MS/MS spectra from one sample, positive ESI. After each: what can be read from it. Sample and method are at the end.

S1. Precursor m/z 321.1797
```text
303.1672: I = 2.7
285.1575: I = 1.7
275.1733: I = 7.6 <C16H23N2O2+>
262.1617: I = 1.1
261.1578: I = 4.8 <C15H21N2O2+>
233.1628: I = 10.4 <C14H21N2O+>
196.0950: I = 22.4 <C10H14NO3+>
179.0883: I = 3.5
178.0845: I = 37.1 <C10H12NO2+>
169.1037: I = 6.1
168.1001: I = 72.6 <C9H14NO2+>
151.0926: I = 7.4
150.0896: I = 100.0 <C9H12NO+>
137.0767: I = 6.4
136.0738: I = 73.6 <C8H10NO+>
134.0948: I = 5.5 <C9H12N+>
132.0780: I = 1.6
127.0926: I = 1.9
126.0897: I = 33.8 <C7H12NO+>
122.0957: I = 2.7
109.0827: I = 7.1
108.0791: I = 86.8 <C7H10N+>
83.0843: I = 18.6 <C6H11+>
```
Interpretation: Ion C17H25N2O4+, likely [M+H]+ of C17H24N2O4; structure open. Estimated probability 0.91. Retention time: 234 s.

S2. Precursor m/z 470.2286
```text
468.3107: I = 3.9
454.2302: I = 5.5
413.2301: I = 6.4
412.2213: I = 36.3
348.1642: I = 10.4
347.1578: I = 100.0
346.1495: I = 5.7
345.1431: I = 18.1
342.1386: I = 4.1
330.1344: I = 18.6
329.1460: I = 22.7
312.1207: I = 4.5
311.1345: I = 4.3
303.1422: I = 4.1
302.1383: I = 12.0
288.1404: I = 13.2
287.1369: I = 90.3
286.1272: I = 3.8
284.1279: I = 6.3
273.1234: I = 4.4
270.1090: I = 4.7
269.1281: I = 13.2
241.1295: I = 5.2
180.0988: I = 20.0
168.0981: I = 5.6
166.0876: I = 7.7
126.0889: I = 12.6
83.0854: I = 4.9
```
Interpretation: No confident match or formula. Retention time: 260 s.

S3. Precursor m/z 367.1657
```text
367.1656: I = 100.0 <C22H19N6+ precursor>
351.1392: I = 1.5
350.1393: I = 3.9
249.1117: I = 1.5 <C15H13N4+>
232.0847: I = 0.7 <C15H10N3+>
225.1196: I = 2.4
224.1167: I = 15.1 <C14H14N3+>
209.0934: I = 1.2
208.0932: I = 1.5
207.0900: I = 7.0 <C14H11N2+>
206.0818: I = 0.9
198.1059: I = 0.7
197.1054: I = 4.3 <C13H13N2+>
196.0953: I = 1.7
195.0899: I = 6.2 <C13H11N2+>
193.0720: I = 0.7
192.0663: I = 2.6 <C13H8N2+•>
183.0876: I = 0.9
182.0818: I = 3.4 <C12H10N2+•>
181.0765: I = 1.5
180.0791: I = 1.7 <C13H10N+>
173.1050: I = 0.7 <C11H13N2+>
172.0975: I = 0.6
168.0787: I = 0.8 <C12H10N+>
157.0843: I = 0.8
156.0790: I = 3.0 <C11H10N+>
144.0536: I = 1.1 <C8H6N3+>
129.0679: I = 1.1 <C10H9+>
```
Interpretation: Level 3: C22H18N6 | [M+H]+ | Rilpivirine or isomer | Cc1cc(C=CC#N)cc(C)c1Nc1ccnc(Nc2ccc(C#N)cc2)n1. Class: Benzenoids / Benzene and substituted derivatives. Retention time: 263 s.

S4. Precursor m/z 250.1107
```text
250.1094: I = 4.1 <C11H16N5S+ precursor>
194.0469: I = 7.6 <C7H8N5S+>
184.0438: I = 3.3
183.0480: I = 6.5
182.0477: I = 100.0 <C6H8N5S+>
167.0237: I = 3.1
166.0229: I = 1.0
165.0210: I = 18.7 <C6H5N4S+>
152.0535: I = 3.6
149.9971: I = 1.8
135.0486: I = 2.4
134.0440: I = 37.2 <C5H4N5+>
109.0483: I = 1.4
107.0340: I = 1.3
69.0673: I = 1.0
```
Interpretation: Ion C11H16N5S+, likely [M+H]+ of C11H15N5S; structure open. Class: Imidazopyrimidines. Estimated probability 0.98. Retention time: 265 s.
Structure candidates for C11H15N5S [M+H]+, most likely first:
N-(3-methylbut-2-enyl)-2-methylsulfanyl-7H-purin-6-amine, CSc1nc(NCC=C(C)C)c2[nH]cnc2n1 (34%)
something else (66%)

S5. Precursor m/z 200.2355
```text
200.2352: I = 100.0 <C13H30N+ precursor>
117.1444: I = 1.5
116.1415: I = 27.7 <C7H18N+>
114.1261: I = 1.8 <C7H16N+>
85.1017: I = 0.7
```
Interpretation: Ion formula C13H30N+; adduct and structure open. Class: Organonitrogen compounds. Estimated probability 1.00. Retention time: 273 s.

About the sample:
Sample origin: Homo sapiens
Instrument: maXis
Preparation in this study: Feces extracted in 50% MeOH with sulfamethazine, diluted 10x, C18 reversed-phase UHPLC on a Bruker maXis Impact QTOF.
This injection: clinical group: HIV infection with opioid and methamphetamine addiction; extract: 50% methanol; material: feces; treatment: no buffer; method: C18 RP-UHPLC, Bruker maXis Impact
Title: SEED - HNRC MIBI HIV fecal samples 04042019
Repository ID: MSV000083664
